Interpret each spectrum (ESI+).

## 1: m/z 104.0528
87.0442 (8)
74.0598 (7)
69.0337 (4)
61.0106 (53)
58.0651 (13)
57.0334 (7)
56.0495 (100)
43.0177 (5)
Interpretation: Ion formula C4H10NS+; adduct and structure open. May be an in-source fragment. It comes off at 13.5 min. Energy setting: 50.
Peak formulas, by exact mass: m/z 56.0495 C3H6N+ (loss of CH4S) | m/z 58.0651 C3H8N+ (loss of CH2S) | m/z 61.0106 C2H5S+ (loss of C2H5N)

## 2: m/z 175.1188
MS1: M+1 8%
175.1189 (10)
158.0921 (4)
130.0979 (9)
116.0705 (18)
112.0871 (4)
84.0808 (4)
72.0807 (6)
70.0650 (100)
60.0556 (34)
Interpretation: Neutral formula C6H14N4O2 ([M+H]+); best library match Arginine, SMILES N=C(N)NCCCC(N)C(=O)O. It comes off at 13.5 min. Energy setting: 50.
Peak formulas, by exact mass: m/z 70.0650 C4H8N+ | m/z 72.0807 C4H10N+ | m/z 112.0871 C5H10N3+ (loss of CH5NO2) | m/z 116.0705 C5H10NO2+ from *CCCC(N)C(=O)O | m/z 130.0979 C5H12N3O+ (loss of CH3NO) | m/z 158.0921 C6H12N3O2+ (loss of NH3) | m/z 175.1189 C6H15N4O2+ precursor

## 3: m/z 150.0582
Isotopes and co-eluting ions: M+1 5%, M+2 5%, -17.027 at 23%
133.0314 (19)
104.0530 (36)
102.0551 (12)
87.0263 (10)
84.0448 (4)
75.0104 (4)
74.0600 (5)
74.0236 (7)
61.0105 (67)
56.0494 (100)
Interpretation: [M+H]+ of Methionine (C5H11NO2S); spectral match. CSCCC(N)C(=O)O. It comes off at 13.5 min. Energy setting: 50.
Peak formulas, by exact mass: m/z 56.0494 C3H6N+ (loss of C2H6O2S) | m/z 61.0105 C2H5S+ (loss of C3H7NO2) | m/z 74.0236 C2H4NO2+ (loss of C3H8S) | m/z 74.0600 C3H8NO+ (loss of C2H4OS) | m/z 84.0448 C4H6NO+ (loss of CH6OS) | m/z 87.0263 C4H7S+ (loss of CH5NO2) | m/z 102.0551 C4H8NO2+ (loss of CH4S) | m/z 104.0530 C4H10NS+ (loss of CH2O2) | m/z 133.0314 C5H9O2S+ (loss of NH3)

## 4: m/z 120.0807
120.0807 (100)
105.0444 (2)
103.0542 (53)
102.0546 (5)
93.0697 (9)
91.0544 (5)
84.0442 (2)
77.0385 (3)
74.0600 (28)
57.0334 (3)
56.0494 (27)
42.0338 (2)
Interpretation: Ion formula C8H10N+; adduct and structure open. May be an in-source fragment. It comes off at 13.5 min. Energy setting: 50.
Peak formulas, by exact mass: m/z 56.0494 C3H6N+ (loss of C5H4) | m/z 77.0385 C6H5+ (loss of C2H5N) | m/z 91.0544 C7H7+ (loss of CH3N) | m/z 93.0697 C7H9+ (loss of HCN) | m/z 103.0542 C8H7+ (loss of NH3) | m/z 120.0807 C8H10N+ precursor

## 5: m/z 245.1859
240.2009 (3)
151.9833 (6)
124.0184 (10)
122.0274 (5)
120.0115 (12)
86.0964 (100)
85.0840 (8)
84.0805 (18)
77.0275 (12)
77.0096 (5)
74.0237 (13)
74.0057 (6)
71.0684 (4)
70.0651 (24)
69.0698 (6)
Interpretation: Ion C12H25N2O3+, likely [M+H]+ of C12H24N2O3; structure open. It comes off at 13.5 min. Energy setting: 50.
Peak formulas, by exact mass: m/z 69.0698 C5H9+ | m/z 70.0651 C4H8N+ | m/z 74.0237 C2H4NO2+ | m/z 84.0805 C5H10N+ | m/z 86.0964 C5H12N+

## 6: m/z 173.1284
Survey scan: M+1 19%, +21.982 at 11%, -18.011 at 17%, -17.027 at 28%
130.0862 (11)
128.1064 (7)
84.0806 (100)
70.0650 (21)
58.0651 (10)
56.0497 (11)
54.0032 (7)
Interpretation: Ion formula C8H17N2O2+; adduct and structure open. It comes off at 13.5 min. Energy setting: 50.
Peak formulas, by exact mass: m/z 56.0497 C3H6N+ | m/z 58.0651 C3H8N+ | m/z 70.0650 C4H8N+ | m/z 84.0806 C5H10N+ (loss of C3H7NO2) | m/z 128.1064 C7H14NO+ (loss of CH3NO) | m/z 130.0862 C6H12NO2+ (loss of C2H5N)
Structure candidates for C8H16N2O2 [M+H]+, most likely first: 2-amino-6-(ethylideneamino)hexanoic acid, CC=NCCCCC(N)C(=O)O: 5% | 6-amino-2-(ethenylamino)hexanoic acid, C=CNC(CCCCN)C(=O)O: 4% | NC(CCCCN1CC1)C(=O)O (in silico): 3% | other: 88%

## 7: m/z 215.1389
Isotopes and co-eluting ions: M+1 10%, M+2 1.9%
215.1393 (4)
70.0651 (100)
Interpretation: Formula C10H18N2O3, ion [M+H]+. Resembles H-Pro-Val-OH (C(=O)(O)C(NC(=O)C1CCCN1)C(C)C) but not peak for peak; possibly an isomer. It comes off at 13.5 min. Energy setting: 50.
Peak formulas, by exact mass: m/z 70.0651 C4H8N+ | m/z 215.1393 C10H19N2O3+ precursor

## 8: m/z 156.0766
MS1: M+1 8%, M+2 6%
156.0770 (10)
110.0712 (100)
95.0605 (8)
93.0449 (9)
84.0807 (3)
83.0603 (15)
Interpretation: Neutral formula C6H9N3O2 ([M+H]+); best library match histidine, SMILES NC(Cc1cnc[nH]1)C(=O)O. It comes off at 13.5 min. Energy setting: 50.
Peak formulas, by exact mass: m/z 83.0603 C4H7N2+ from *Cc1cnc[nH]1 | m/z 93.0449 C5H5N2+ (loss of CH5NO2) | m/z 95.0605 C5H7N2+ (loss of CH3NO2) | m/z 110.0712 C5H8N3+ histidine immonium | m/z 156.0770 C6H10N3O2+ precursor

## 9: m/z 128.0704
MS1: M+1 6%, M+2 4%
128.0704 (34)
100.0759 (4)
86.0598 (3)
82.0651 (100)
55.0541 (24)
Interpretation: Ion formula C6H10NO2+; adduct and structure open. It comes off at 13.5 min. Energy setting: 50.
Peak formulas, by exact mass: m/z 55.0541 C4H7+ (loss of C2H3NO2) | m/z 82.0651 C5H8N+ (loss of CH2O2) | m/z 128.0704 C6H10NO2+ precursor
Structure candidates, most likely first: O=C(O)C1=NCCCC1 as [M+H]+: 31% | Isoguvacine, O=C(O)C1=CCNCC1 as [M+H]+: 7% | O=C(O)C1CCC(O)CN1 as [M+H-H2O]+: 4% | 4-Methylene-proline, C=C1CNC(C(=O)O)C1 as [M+H]+: 4% | other: 54%

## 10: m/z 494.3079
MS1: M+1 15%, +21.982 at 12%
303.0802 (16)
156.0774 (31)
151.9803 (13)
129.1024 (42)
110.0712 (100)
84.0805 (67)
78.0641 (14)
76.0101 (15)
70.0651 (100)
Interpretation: Ion C23H40N7O5+, likely [M+H]+ of C23H39N7O5; structure open. It comes off at 13.5 min. Energy setting: 50.
Peak formulas, by exact mass: m/z 70.0651 C4H8N+ | m/z 84.0805 C5H10N+ | m/z 110.0712 C5H8N3+ | m/z 129.1024 C6H13N2O+ | m/z 156.0774 C6H10N3O2+

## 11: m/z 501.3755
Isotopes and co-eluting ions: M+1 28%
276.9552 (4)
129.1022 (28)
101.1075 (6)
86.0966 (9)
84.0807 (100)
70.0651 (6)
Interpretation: Ion C24H49N6O5+, likely [M+H]+ of C24H48N6O5; structure open. It comes off at 13.5 min. Energy setting: 50.
Peak formulas, by exact mass: m/z 70.0651 C4H8N+ | m/z 84.0807 C5H10N+ | m/z 86.0966 C5H12N+ | m/z 101.1075 C5H13N2+ | m/z 129.1022 C6H13N2O+

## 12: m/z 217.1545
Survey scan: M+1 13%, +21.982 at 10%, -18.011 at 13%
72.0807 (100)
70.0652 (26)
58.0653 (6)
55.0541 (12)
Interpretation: Ion C10H21N2O3+, likely [M+H]+ of C10H20N2O3; structure open. Class: Carboxylic acids and derivatives. It comes off at 13.5 min. Energy setting: 50.
Peak formulas, by exact mass: m/z 55.0541 C4H7+ | m/z 58.0653 C3H8N+ | m/z 70.0652 C4H8N+ | m/z 72.0807 C4H10N+
Structure candidates for C10H20N2O3 [M+H]+, most likely first: Valylvaline, CC(C)C(N)C(=O)NC(C(=O)O)C(C)C: 15% | other: 85%

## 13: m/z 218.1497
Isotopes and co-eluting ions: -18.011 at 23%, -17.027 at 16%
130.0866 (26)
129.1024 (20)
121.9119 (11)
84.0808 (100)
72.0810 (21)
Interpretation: Ion formula C9H20N3O3+; adduct and structure open. It comes off at 13.5 min. Energy setting: 50.
Peak formulas, by exact mass: m/z 72.0810 C4H10N+ | m/z 84.0808 C5H10N+ | m/z 129.1024 C6H13N2O+ (loss of C3H7NO2) | m/z 130.0866 C6H12NO2+ (loss of C3H8N2O)

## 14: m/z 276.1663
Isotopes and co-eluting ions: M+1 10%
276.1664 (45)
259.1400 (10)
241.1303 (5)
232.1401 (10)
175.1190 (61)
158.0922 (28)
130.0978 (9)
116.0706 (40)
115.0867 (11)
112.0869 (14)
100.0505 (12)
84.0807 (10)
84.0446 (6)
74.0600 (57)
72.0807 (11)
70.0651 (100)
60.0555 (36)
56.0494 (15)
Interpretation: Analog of Valylarginine (CC(C)C(N)C(=O)NC(CCCN=C(N)N)C(=O)O); mass difference +1.9793, +O -CH2. Ion C10H22N5O4+, neutral C10H21N5O4. The link is tentative. It comes off at 13.6 min. Energy setting: 50.
Peak formulas, by exact mass: m/z 70.0651 C4H8N+ | m/z 72.0807 C4H10N+ | m/z 74.0600 C3H8NO+ | m/z 84.0807 C5H10N+ | m/z 112.0869 C5H10N3+ | m/z 115.0867 C5H11N2O+ | m/z 116.0706 C5H10NO2+ | m/z 130.0978 C5H12N3O+ | m/z 158.0922 C6H12N3O2+ | m/z 175.1190 C6H15N4O2+ | m/z 241.1303 C10H17N4O3+ (loss of H2O + NH3) | m/z 259.1400 C10H19N4O4+ (loss of NH3) | m/z 276.1664 C10H22N5O4+ precursor

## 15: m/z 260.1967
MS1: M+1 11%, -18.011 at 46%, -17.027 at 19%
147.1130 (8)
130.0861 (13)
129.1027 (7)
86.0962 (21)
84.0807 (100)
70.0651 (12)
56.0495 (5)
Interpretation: Ion C12H26N3O3+, likely [M+H]+ of C12H25N3O3; structure open. Class: Carboxylic acids and derivatives. It comes off at 13.6 min. Energy setting: 50.
Peak formulas, by exact mass: m/z 56.0495 C3H6N+ | m/z 70.0651 C4H8N+ | m/z 84.0807 C5H10N+ | m/z 86.0962 C5H12N+ | m/z 129.1027 C6H13N2O+ | m/z 130.0861 C6H12NO2+ | m/z 147.1130 C6H15N2O2+

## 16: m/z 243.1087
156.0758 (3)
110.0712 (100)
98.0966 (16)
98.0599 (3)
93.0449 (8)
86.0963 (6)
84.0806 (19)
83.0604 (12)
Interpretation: Ion formula C9H15N4O4+; adduct and structure open. It comes off at 13.6 min. Energy setting: 50.
Peak formulas, by exact mass: m/z 83.0604 C4H7N2+ | m/z 84.0806 C5H10N+ | m/z 86.0963 C5H12N+ | m/z 93.0449 C5H5N2+ | m/z 98.0966 C6H12N+ | m/z 110.0712 C5H8N3+

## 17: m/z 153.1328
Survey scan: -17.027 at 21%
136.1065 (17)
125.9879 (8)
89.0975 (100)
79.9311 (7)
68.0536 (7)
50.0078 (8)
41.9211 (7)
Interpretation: Not annotated. It comes off at 13.6 min. Energy setting: 50.

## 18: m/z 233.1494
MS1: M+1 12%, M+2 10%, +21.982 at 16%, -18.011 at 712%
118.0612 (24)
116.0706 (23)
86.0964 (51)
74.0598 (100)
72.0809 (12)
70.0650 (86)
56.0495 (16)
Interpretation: Ion C10H21N2O4+, likely [M+H]+ of C10H20N2O4; structure open. It comes off at 13.6 min. Energy setting: 50.
Peak formulas, by exact mass: m/z 56.0495 C3H6N+ | m/z 70.0650 C4H8N+ | m/z 72.0809 C4H10N+ | m/z 74.0598 C3H8NO+ | m/z 86.0964 C5H12N+ | m/z 116.0706 C5H10NO2+

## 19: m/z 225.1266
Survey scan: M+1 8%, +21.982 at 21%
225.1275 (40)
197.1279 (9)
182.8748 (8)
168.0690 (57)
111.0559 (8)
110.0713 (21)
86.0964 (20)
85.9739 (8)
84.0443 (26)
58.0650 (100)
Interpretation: Ion formula C8H21N2O3S+; adduct and structure open. It comes off at 13.6 min. Energy setting: 50.
Peak formulas, by exact mass: m/z 58.0650 C3H8N+ | m/z 84.0443 C4H6NO+ | m/z 86.0964 C5H12N+ | m/z 111.0559 C5H7N2O+ | m/z 168.0690 C5H14NO3S+ (loss of C3H7N) | m/z 225.1275 C8H21N2O3S+ precursor
Structure candidates for C8H21N2O3S [M]+, most likely first: 3-aminopropyl-dimethyl-(3-sulfopropyl)azanium, C[N+](C)(CCCN)CCCS(=O)(=O)O: 30% | other: 70%

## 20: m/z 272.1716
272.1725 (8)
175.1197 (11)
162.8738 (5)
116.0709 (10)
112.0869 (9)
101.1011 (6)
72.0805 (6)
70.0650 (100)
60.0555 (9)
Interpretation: Ion C11H22N5O3+, likely [M+H]+ of C11H21N5O3; structure open. It comes off at 13.6 min. Energy setting: 50.
Peak formulas, by exact mass: m/z 70.0650 C4H8N+ | m/z 72.0805 C4H10N+ | m/z 112.0869 C5H10N3+ | m/z 116.0709 C5H10NO2+ | m/z 175.1197 C6H15N4O2+ (loss of C5H7NO) | m/z 272.1725 C11H22N5O3+ precursor
Structure candidates for C11H21N5O3 [M+H]+, most likely first: NC(N)=NCCCC(N)C(=O)N1CCCC1C(=O)O: 40% | Prolylarginine, N=C(N)NCCCC(NC(=O)C1CCCN1)C(=O)O: 7% | other: 53%

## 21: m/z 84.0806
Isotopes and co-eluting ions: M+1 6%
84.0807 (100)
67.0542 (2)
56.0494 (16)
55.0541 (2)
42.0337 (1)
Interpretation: Ion formula C5H10N+; adduct and structure open. It comes off at 13.6 min. Energy setting: 50.
Peak formulas, by exact mass: m/z 42.0337 C2H4N+ (loss of C3H6) | m/z 55.0541 C4H7+ (loss of CH3N) | m/z 56.0494 C3H6N+ (loss of C2H4) | m/z 67.0542 C5H7+ (loss of NH3) | m/z 84.0807 C5H10N+ precursor
Structure candidates, most likely first: Prolinol, OCC1CCCN1 as [M+H-H2O]+: 14% | piperidin-3-ol, OC1CCCNC1 as [M+H-H2O]+: 10% | Tetrahydropyridine, C1=CNCCC1 as [M+H]+: 5% | other: 71%

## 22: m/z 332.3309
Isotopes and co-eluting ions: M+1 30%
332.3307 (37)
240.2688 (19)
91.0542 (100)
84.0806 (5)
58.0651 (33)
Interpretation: Ion formula C23H42N+; adduct and structure open. Class: Benzene and substituted derivatives. It comes off at 13.6 min. Energy setting: 50.
Peak formulas, by exact mass: m/z 58.0651 C3H8N+ | m/z 84.0806 C5H10N+ | m/z 91.0542 C7H7+ | m/z 240.2688 C16H34N+ (loss of C7H8) | m/z 332.3307 C23H42N+ precursor

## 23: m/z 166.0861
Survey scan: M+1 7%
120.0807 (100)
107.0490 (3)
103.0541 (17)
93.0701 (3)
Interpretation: Level 2: Phenylalanine | C9H11NO2 | [M+H]+ | c1cccc(CC(N)C(=O)O)c1. It comes off at 13.6 min. Energy setting: 50.
Peak formulas, by exact mass: m/z 93.0701 C7H9+ (loss of C2H3NO2) | m/z 103.0541 C8H7+ (loss of CH5NO2) | m/z 107.0490 C7H7O+ (loss of C2H5NO) | m/z 120.0807 C8H10N+ (loss of CH2O2)

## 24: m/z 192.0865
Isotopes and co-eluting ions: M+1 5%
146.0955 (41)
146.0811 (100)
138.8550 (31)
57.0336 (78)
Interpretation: Ion formula C7H14NO5+; adduct and structure open. It comes off at 13.6 min. Energy setting: 50.
Peak formulas, by exact mass: m/z 57.0336 C3H5O+ | m/z 146.0811 C6H12NO3+ (loss of CH2O2)

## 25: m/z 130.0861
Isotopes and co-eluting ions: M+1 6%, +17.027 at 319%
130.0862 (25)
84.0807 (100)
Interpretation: Ion C6H12NO2+, likely [M+H]+ of C6H11NO2; structure open. It comes off at 13.6 min. Energy setting: 50.
Peak formulas, by exact mass: m/z 84.0807 C5H10N+ (loss of CH2O2) | m/z 130.0862 C6H12NO2+ precursor
Structure candidates for C6H11NO2 [M+H]+, most likely first: Pipecolic acid, O=C(O)C1CCCCN1: 34% | other: 66%

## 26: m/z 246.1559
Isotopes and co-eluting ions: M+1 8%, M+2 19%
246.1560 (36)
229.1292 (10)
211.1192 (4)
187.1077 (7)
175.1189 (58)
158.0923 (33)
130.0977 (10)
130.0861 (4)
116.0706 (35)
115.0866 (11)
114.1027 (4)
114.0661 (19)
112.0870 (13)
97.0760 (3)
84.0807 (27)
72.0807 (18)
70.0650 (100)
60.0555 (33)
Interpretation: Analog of Valylarginine (CC(C)C(N)C(=O)NC(CCCN=C(N)N)C(=O)O); mass difference -28.0313, -C2H4. Likely C9H19N5O3, observed as [M+H]+. The scaffold is a hypothesis. It comes off at 13.6 min. Energy setting: 50.
Peak formulas, by exact mass: m/z 70.0650 C4H8N+ | m/z 72.0807 C4H10N+ | m/z 84.0807 C5H10N+ | m/z 112.0870 C5H10N3+ | m/z 114.0661 C4H8N3O+ | m/z 114.1027 C5H12N3+ | m/z 115.0866 C5H11N2O+ | m/z 116.0706 C5H10NO2+ | m/z 130.0977 C5H12N3O+ | m/z 158.0923 C6H12N3O2+ (loss of C3H8N2O) | m/z 175.1189 C6H15N4O2+ (loss of C3H5NO) | m/z 187.1077 C8H15N2O3+ (loss of CH5N3) | m/z 211.1192 C9H15N4O2+ (loss of H2O + NH3) | m/z 229.1292 C9H17N4O3+ (loss of NH3) | m/z 246.1560 C9H20N5O3+ precursor

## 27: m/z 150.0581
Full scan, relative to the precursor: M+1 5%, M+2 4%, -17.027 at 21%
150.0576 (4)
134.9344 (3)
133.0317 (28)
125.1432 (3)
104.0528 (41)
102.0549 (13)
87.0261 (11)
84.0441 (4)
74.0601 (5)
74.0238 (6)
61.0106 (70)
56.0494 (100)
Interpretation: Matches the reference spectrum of Methionine. Formula C5H11NO2S, ion [M+H]+, structure CSCCC(N)C(=O)O. It comes off at 13.6 min. Energy setting: 50.
Peak formulas, by exact mass: m/z 56.0494 C3H6N+ (loss of C2H6O2S) | m/z 61.0106 C2H5S+ (loss of C3H7NO2) | m/z 74.0238 C2H4NO2+ (loss of C3H8S) | m/z 74.0601 C3H8NO+ (loss of C2H4OS) | m/z 84.0441 C4H6NO+ (loss of CH6OS) | m/z 87.0261 C4H7S+ (loss of CH5NO2) | m/z 102.0549 C4H8NO2+ (loss of CH4S) | m/z 104.0528 C4H10NS+ (loss of CH2O2) | m/z 133.0317 C5H9O2S+ (loss of NH3) | m/z 150.0576 C5H12NO2S+ precursor

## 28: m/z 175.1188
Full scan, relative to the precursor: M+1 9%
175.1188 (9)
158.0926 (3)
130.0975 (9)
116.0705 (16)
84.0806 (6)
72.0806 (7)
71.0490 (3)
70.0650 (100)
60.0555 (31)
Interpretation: Neutral formula C6H14N4O2 ([M+H]+); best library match Arginine, SMILES N=C(N)NCCCC(N)C(=O)O. Co-elutes with scan 26, which gives this ion as a fragment: possibly formed in the source. It comes off at 13.6 min. Energy setting: 50.
Peak formulas, by exact mass: m/z 70.0650 C4H8N+ | m/z 71.0490 C4H7O+ | m/z 72.0806 C4H10N+ | m/z 116.0705 C5H10NO2+ from *CCCC(N)C(=O)O | m/z 130.0975 C5H12N3O+ (loss of CH3NO) | m/z 158.0926 C6H12N3O2+ (loss of NH3) | m/z 175.1188 C6H15N4O2+ precursor

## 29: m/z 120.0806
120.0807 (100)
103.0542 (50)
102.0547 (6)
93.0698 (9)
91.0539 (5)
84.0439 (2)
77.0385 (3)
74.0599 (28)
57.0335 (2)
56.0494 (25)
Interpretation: Ion formula C8H10N+; adduct and structure open. May be an in-source fragment. It comes off at 13.6 min. Energy setting: 50.
Peak formulas, by exact mass: m/z 56.0494 C3H6N+ (loss of C5H4) | m/z 77.0385 C6H5+ (loss of C2H5N) | m/z 91.0539 C7H7+ (loss of CH3N) | m/z 93.0698 C7H9+ (loss of HCN) | m/z 103.0542 C8H7+ (loss of NH3) | m/z 120.0807 C8H10N+ precursor

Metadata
Source: Escherichia coli
Instrument: Thermo Orbitrap Exploris 240
Run details: strain: clinical isolate; dose: 4x MIC; time: 0 h; material: culture supernatant
Study: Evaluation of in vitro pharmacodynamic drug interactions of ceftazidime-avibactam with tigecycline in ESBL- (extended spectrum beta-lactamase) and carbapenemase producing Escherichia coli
